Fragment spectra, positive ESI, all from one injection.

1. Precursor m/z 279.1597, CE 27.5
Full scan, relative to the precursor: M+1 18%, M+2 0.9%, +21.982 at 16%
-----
57.0708:21.6 = C4H9+
80.9486:28.1
87.0447:4.9 = C4H7O2+
97.0079:4.0
101.0604:6.3 = C5H9O2+
149.0237:100.0 = C8H5O3+
164.9208:12.6
167.0342:7.8 = C8H7O4+
191.0706:14.0 = C11H11O3+
209.0812:21.4 = C11H13O4+
219.0575:3.4
-----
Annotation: Likely formula C16H22O4 ([M+H]+, ion C16H23O4+). It comes off at 2042 s.
Candidates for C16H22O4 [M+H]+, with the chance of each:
5% 2-O-pentan-2-yl 1-O-propyl benzene-1,2-dicarboxylate, CCCOC(=O)c1ccccc1C(=O)OC(C)CCC
4% Dibutyl phthalate, CCCCOC(=O)c1ccccc1C(=O)OCCCC
3% Diisobutyl phthalate, CC(C)COC(=O)c1ccccc1C(=O)OCC(C)C
88% not listed

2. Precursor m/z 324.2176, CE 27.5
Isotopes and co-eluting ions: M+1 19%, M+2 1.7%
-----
74.0977:20.5
87.0445:26.2 = C4H7O2+
89.0605:20.1
97.0084:79.4
101.0603:88.4 = C5H9O2+
115.0757:27.8 = C6H11O2+
149.0236:100.0 = C8H5O3+
179.0708:20.5 = C10H11O3+
209.0818:26.7 = C11H13O4+
234.0247:22.1
-----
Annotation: Ion formula C18H30NO4+; adduct and structure open. It comes off at 2042 s.

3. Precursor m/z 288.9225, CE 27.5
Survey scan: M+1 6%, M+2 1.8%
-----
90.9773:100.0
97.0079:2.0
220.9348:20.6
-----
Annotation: No confident match or formula. It comes off at 2047 s.

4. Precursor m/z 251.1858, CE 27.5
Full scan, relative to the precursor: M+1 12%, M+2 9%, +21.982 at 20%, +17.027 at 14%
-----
57.0344:6.6 = C3H5O+
57.0708:3.9
59.0500:100.0 = C3H7O+
75.0449:3.6
77.0604:3.5
81.0707:2.8
83.0863:4.5 = C6H11+
89.0604:5.3 = C4H9O2+
97.0077:5.5
98.9847:21.1
99.0810:3.5
101.0967:28.3 = C6H13O+
117.0914:22.3 = C6H13O2+
159.0421:4.9
177.1276:2.4
191.1427:2.0
195.1146:2.4
233.1545:3.0
-----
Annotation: Likely formula C12H26O5 ([M+H]+, ion C12H27O5+). It comes off at 2048 s.
Candidates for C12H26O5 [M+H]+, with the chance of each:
31% Tetrapropylene glycol, CC(O)COC(C)COC(C)COC(C)CO
6% 1-[2-[2-(2-hydroxypropoxy)propoxy]propoxy]propan-2-ol, CC(O)COCC(C)OCC(C)OCC(C)O
5% 3-[3-[3-(3-hydroxypropoxy)propoxy]propoxy]propan-1-ol, OCCCOCCCOCCCOCCCO
3% CC(O)COC(C)COCC(C)OCC(C)O
55% not listed

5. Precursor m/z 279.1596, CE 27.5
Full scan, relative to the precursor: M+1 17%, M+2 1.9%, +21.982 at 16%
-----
57.0708:22.5 = C4H9+
59.0500:2.1
80.9485:28.2
87.0446:4.8 = C4H7O2+
90.9772:2.8
97.0085:3.2
101.0603:5.8 = C5H9O2+
149.0236:100.0 = C8H5O3+
164.9208:17.8
167.0340:3.5
191.0704:12.4 = C11H11O3+
209.0812:19.1 = C11H13O4+
219.0573:4.0
-----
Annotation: Likely formula C16H22O4 ([M+H]+, ion C16H23O4+). Likely class: Benzene and substituted derivatives. It comes off at 2053 s.
Candidates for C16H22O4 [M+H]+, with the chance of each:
5% 2-O-pentan-2-yl 1-O-propyl benzene-1,2-dicarboxylate, CCCOC(=O)c1ccccc1C(=O)OC(C)CCC
4% Dibutyl phthalate, CCCCOC(=O)c1ccccc1C(=O)OCCCC
3% Diisobutyl phthalate, CC(C)COC(=O)c1ccccc1C(=O)OCC(C)C
88% not listed

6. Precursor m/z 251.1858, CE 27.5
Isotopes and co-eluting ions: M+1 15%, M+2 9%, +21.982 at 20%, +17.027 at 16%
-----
57.0343:6.2 = C3H5O+
57.0707:2.5
59.0500:100.0 = C3H7O+
77.0603:2.4
83.0861:5.6 = C6H11+
89.0603:6.0 = C4H9O2+
97.0086:3.7
98.9847:14.2
101.0966:21.8 = C6H13O+
117.0915:19.4 = C6H13O2+
119.1069:3.8
121.1014:2.4
149.1173:2.0
159.0418:6.3
177.1486:2.8
191.1435:2.8
233.1541:4.6
251.1866:2.8 = C12H27O5+ (precursor)
-----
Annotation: Likely formula C12H26O5 ([M+H]+, ion C12H27O5+). Likely class: Organooxygen compounds. It comes off at 2058 s.
Candidates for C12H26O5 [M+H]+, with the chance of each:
31% Tetrapropylene glycol, CC(O)COC(C)COC(C)COC(C)CO
6% 1-[2-[2-(2-hydroxypropoxy)propoxy]propoxy]propan-2-ol, CC(O)COCC(C)OCC(C)OCC(C)O
5% 3-[3-[3-(3-hydroxypropoxy)propoxy]propoxy]propan-1-ol, OCCCOCCCOCCCOCCCO
3% CC(O)COC(C)COCC(C)OCC(C)O
55% not listed

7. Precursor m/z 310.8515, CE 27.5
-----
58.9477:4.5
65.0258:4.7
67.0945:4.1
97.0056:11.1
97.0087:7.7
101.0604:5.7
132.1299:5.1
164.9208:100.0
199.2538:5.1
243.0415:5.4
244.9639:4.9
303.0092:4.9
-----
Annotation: No confident match or formula. It comes off at 2060 s.

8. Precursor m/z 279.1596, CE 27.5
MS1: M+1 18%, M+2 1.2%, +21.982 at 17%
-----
57.0708:20.4 = C4H9+
80.9486:24.4
87.0447:4.7 = C4H7O2+
90.9772:2.9
97.0063:2.6
101.0602:4.5 = C5H9O2+
149.0236:100.0 = C8H5O3+
164.9208:12.9
167.0343:6.7 = C8H7O4+
191.0706:17.9 = C11H11O3+
209.0812:21.0 = C11H13O4+
219.0571:2.1
-----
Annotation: Likely formula C16H22O4 ([M+H]+, ion C16H23O4+). It comes off at 2064 s.
Candidates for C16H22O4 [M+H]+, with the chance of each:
5% 2-O-pentan-2-yl 1-O-propyl benzene-1,2-dicarboxylate, CCCOC(=O)c1ccccc1C(=O)OC(C)CCC
4% Dibutyl phthalate, CCCCOC(=O)c1ccccc1C(=O)OCCCC
3% Diisobutyl phthalate, CC(C)COC(=O)c1ccccc1C(=O)OCC(C)C
88% not listed

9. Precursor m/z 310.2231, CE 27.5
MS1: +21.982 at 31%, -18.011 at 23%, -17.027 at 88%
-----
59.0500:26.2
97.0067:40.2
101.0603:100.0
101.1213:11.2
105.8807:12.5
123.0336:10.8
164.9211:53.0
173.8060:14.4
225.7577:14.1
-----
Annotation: Unknown. It comes off at 2068 s.

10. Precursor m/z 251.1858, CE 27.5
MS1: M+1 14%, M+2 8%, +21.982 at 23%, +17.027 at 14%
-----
57.0343:6.2 = C3H5O+
57.0707:2.8
59.0500:100.0 = C3H7O+
61.0656:2.7
75.0447:4.5 = C3H7O2+
77.0603:2.8
83.0862:7.1 = C6H11+
89.0604:8.7 = C4H9O2+
97.0086:4.9
98.9848:22.0
99.0812:2.3
101.0967:34.7 = C6H13O+
117.0915:19.2 = C6H13O2+
119.1070:4.7 = C6H15O2+
137.0966:2.3
149.0236:2.2
159.0420:6.4
177.1487:4.3 = C9H21O3+
-----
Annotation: Likely formula C12H26O5 ([M+H]+, ion C12H27O5+). It comes off at 2069 s.
Candidates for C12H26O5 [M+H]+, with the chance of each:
31% Tetrapropylene glycol, CC(O)COC(C)COC(C)COC(C)CO
6% 1-[2-[2-(2-hydroxypropoxy)propoxy]propoxy]propan-2-ol, CC(O)COCC(C)OCC(C)OCC(C)O
5% 3-[3-[3-(3-hydroxypropoxy)propoxy]propoxy]propan-1-ol, OCCCOCCCOCCCOCCCO
3% CC(O)COC(C)COCC(C)OCC(C)O
55% not listed

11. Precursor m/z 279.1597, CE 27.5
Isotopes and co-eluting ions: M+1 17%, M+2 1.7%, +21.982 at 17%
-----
57.0708:21.6 = C4H9+
80.9486:28.8
87.0447:3.9
90.9772:2.7
97.0075:4.3
101.0602:4.1 = C5H9O2+
149.0236:100.0 = C8H5O3+
164.9208:11.4
167.0341:6.6 = C8H7O4+
191.0706:14.4 = C11H11O3+
209.0811:18.5 = C11H13O4+
219.0574:2.1
-----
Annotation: Likely formula C16H22O4 ([M+H]+, ion C16H23O4+). It comes off at 2075 s.
Candidates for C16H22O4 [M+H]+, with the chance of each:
5% 2-O-pentan-2-yl 1-O-propyl benzene-1,2-dicarboxylate, CCCOC(=O)c1ccccc1C(=O)OC(C)CCC
4% Dibutyl phthalate, CCCCOC(=O)c1ccccc1C(=O)OCCCC
3% Diisobutyl phthalate, CC(C)COC(=O)c1ccccc1C(=O)OCC(C)C
88% not listed

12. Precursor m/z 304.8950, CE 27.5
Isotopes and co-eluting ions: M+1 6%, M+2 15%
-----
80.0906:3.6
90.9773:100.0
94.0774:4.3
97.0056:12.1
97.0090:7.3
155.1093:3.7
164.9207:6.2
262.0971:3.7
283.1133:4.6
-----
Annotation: Unknown. It comes off at 2078 s.

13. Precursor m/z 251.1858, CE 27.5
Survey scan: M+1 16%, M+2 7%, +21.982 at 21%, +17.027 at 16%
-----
57.0344:7.9 = C3H5O+
57.0707:2.0
59.0500:100.0 = C3H7O+
73.0292:2.0
75.0448:4.0
83.0862:5.0 = C6H11+
89.0603:6.4 = C4H9O2+
95.0861:2.0
97.0059:3.3
98.9847:20.2
99.0811:3.0
101.0967:29.0 = C6H13O+
117.0915:22.5 = C6H13O2+
135.1018:2.0
149.0235:2.2
159.0421:3.4
177.1279:3.0
233.1544:2.2
-----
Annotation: Likely formula C12H26O5 ([M+H]+, ion C12H27O5+). It comes off at 2080 s.
Candidates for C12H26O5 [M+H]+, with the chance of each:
31% Tetrapropylene glycol, CC(O)COC(C)COC(C)COC(C)CO
6% 1-[2-[2-(2-hydroxypropoxy)propoxy]propoxy]propan-2-ol, CC(O)COCC(C)OCC(C)OCC(C)O
5% 3-[3-[3-(3-hydroxypropoxy)propoxy]propoxy]propan-1-ol, OCCCOCCCOCCCOCCCO
3% CC(O)COC(C)COCC(C)OCC(C)O
55% not listed

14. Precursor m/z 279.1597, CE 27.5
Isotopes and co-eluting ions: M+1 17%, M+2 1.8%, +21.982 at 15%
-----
57.0708:21.4 = C4H9+
80.9486:26.2
87.0448:4.3 = C4H7O2+
90.9773:2.0
97.0085:2.3
101.0602:4.2 = C5H9O2+
149.0236:100.0 = C8H5O3+
164.9207:9.4
167.0341:5.3 = C8H7O4+
191.0705:14.2 = C11H11O3+
209.0811:18.9 = C11H13O4+
219.0571:2.8
-----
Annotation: Likely formula C16H22O4 ([M+H]+, ion C16H23O4+). It comes off at 2086 s.
Candidates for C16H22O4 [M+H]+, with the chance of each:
5% 2-O-pentan-2-yl 1-O-propyl benzene-1,2-dicarboxylate, CCCOC(=O)c1ccccc1C(=O)OC(C)CCC
4% Dibutyl phthalate, CCCCOC(=O)c1ccccc1C(=O)OCCCC
3% Diisobutyl phthalate, CC(C)COC(=O)c1ccccc1C(=O)OCC(C)C
88% not listed

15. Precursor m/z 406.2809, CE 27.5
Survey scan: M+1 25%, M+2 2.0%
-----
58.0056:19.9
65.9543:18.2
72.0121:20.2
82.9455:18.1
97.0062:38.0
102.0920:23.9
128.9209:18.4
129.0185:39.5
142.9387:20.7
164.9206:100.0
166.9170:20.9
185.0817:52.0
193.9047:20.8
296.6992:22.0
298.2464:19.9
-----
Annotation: Not annotated. It comes off at 2086 s.

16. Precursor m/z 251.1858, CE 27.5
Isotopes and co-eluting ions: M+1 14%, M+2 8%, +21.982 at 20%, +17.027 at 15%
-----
57.0344:7.4 = C3H5O+
57.0707:4.6 = C4H9+
59.0500:100.0 = C3H7O+
75.0448:5.1 = C3H7O2+
83.0863:5.6 = C6H11+
89.0603:3.9
97.0064:4.8
98.9848:20.8
99.0810:2.3
101.0967:33.6 = C6H13O+
117.0915:21.9 = C6H13O2+
119.1073:2.8
137.0965:2.5
149.0239:3.0
159.0418:3.9
177.1276:2.5
-----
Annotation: Likely formula C12H26O5 ([M+H]+, ion C12H27O5+). It comes off at 2091 s.
Candidates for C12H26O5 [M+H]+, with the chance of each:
31% Tetrapropylene glycol, CC(O)COC(C)COC(C)COC(C)CO
6% 1-[2-[2-(2-hydroxypropoxy)propoxy]propoxy]propan-2-ol, CC(O)COCC(C)OCC(C)OCC(C)O
5% 3-[3-[3-(3-hydroxypropoxy)propoxy]propoxy]propan-1-ol, OCCCOCCCOCCCOCCCO
3% CC(O)COC(C)COCC(C)OCC(C)O
55% not listed

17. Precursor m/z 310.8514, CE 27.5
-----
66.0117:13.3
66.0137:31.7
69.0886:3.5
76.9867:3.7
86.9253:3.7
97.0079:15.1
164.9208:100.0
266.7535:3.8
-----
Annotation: Unknown. It comes off at 2095 s.

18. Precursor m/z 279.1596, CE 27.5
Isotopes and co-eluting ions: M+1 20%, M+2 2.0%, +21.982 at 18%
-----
57.0708:20.4 = C4H9+
80.9486:28.2
87.0448:4.0 = C4H7O2+
90.9773:4.4
101.0602:4.3 = C5H9O2+
149.0236:100.0 = C8H5O3+
164.9208:7.7
167.0344:5.6 = C8H7O4+
191.0706:13.8 = C11H11O3+
209.0812:18.8 = C11H13O4+
-----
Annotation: Likely formula C16H22O4 ([M+H]+, ion C16H23O4+). It comes off at 2097 s.
Candidates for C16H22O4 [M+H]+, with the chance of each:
6% 2-O-pentan-2-yl 1-O-propyl benzene-1,2-dicarboxylate, CCCOC(=O)c1ccccc1C(=O)OC(C)CCC
4% Dibutyl phthalate, CCCCOC(=O)c1ccccc1C(=O)OCCCC
3% Diisobutyl phthalate, CC(C)COC(=O)c1ccccc1C(=O)OCC(C)C
87% not listed

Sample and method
Source: Homo sapiens
MS platform: Thermo Q Exactive Orbitrap
Run details: strain: TERT-hWA; extract: hexane phase; time: day 19; method: hexane phase; reversed phase C18; positive mode; treatment: adipogenic differentiation cocktail; material: Adipocyte spheroids
Data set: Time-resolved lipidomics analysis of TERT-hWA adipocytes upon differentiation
